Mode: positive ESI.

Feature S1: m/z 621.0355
# w (<5%)
146.8748; 342.9144; 518.9399; 619.0540; 425.6677
# m (5-20%)
232.9833; 444.9823; 445.0254
# s (20-50%)
324.9051
# vs (>50%)
621.0380 [precursor]; 427.0097; 603.0264 [C18H17BrFN8O10+ (H2O lost)]
Assignment: Precursor ion composition C18H19BrFN8O11+; no structure assigned. Eluted at 772 s.

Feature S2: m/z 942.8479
# w (<5%)
641.5474; 884.7726 [C56H102NO6+ (C4H10 lost)]; 599.5074 [C39H67O4+]; 627.5266 [C40H69NO4+•]; 619.5624; 591.5258 [C37H69NO4+•]; 629.5583; 907.8184; 655.5589
# m (5-20%)
643.5630; 645.5815 [C42H77O4+]; 601.5172 [C39H69O4+]; 925.8126
# vs (>50%)
942.8419 [precursor]
Assignment: Level 4: C60H112NO6+. Eluted at 648 s.

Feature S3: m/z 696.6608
# w (<5%)
175.1524; 273.2543; 327.2294
# s (20-50%)
581.5378; 696.6674 [precursor]
# vs (>50%)
369.3518 [C27H45+]
Assignment: [M+NH4]+ of CE 20:1, C47H82O2 (rule-based lipid annotation). Double-bond position and branching are not determined. Eluted at 675 s.

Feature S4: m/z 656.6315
# w (<5%)
337.0768; 281.0161; 252.9821; 579.3434; 287.2714; 639.4315
# m (5-20%)
309.0511; 621.4098; 288.2631; 161.1317 [C12H17+]
# s (20-50%)
591.3766
# vs (>50%)
369.3509 [C27H45+]
Assignment: Lipid: CE 17:0 (C44H78O2, [M+NH4]+). The spectrum gives chain length, not branching or attachment site. Eluted at 669 s.

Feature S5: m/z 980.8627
# w (<5%)
633.5710 [C40H75NO4+•]; 786.6007; 341.2835 [C24H37O+]; 625.5115; 786.6252; 959.8242; 959.7947; 339.2937 [C24H37N+•]
# m (5-20%)
963.8359 [C63H111O6+ (NH3 lost)]; 659.5935; 679.5605; 681.5894; 605.5389 [C38H71NO4+•]
# vs (>50%)
980.8591 [precursor]
Assignment: Ion formula C63H114NO6+; adduct and structure open. Likely class: Glycerolipids. Estimated probability 0.99. Eluted at 649 s.

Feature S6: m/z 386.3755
# w (<5%)
109.1005
# m (5-20%)
147.1175 [C11H15+]; 135.1185; 161.1330 [C12H17+]; 243.2110 [C18H27+]
# vs (>50%)
369.3529 [C27H45+ (NH3 lost)]
Assignment: Ion formula C27H48N+; adduct and structure open. Likely class: Steroids and steroid derivatives. Estimated probability 1.00. Eluted at 631 s.

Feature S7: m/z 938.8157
# w (<5%)
629.5442; 637.5120; 339.2889 [C21H39O3+]
# m (5-20%)
627.5331 [C41H71O4+]; 577.5178 [C37H69O4+]; 591.5336 [C38H71O4+]; 653.5444; 617.5485 [C40H73O4+]; 603.5278; 921.7814; 625.5175 [C41H69O4+]; 639.5294; 651.5366 [C43H71O4+]
# vs (>50%)
938.8141 [precursor]
Assignment: Ion formula C60H108NO6+; adduct and structure open. Likely class: Glycerolipids. Estimated probability 0.97. Eluted at 631 s.

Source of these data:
Species named by the depositors: Homo sapiens/Rattus norvegicus
Method: QTOF positive mode
Data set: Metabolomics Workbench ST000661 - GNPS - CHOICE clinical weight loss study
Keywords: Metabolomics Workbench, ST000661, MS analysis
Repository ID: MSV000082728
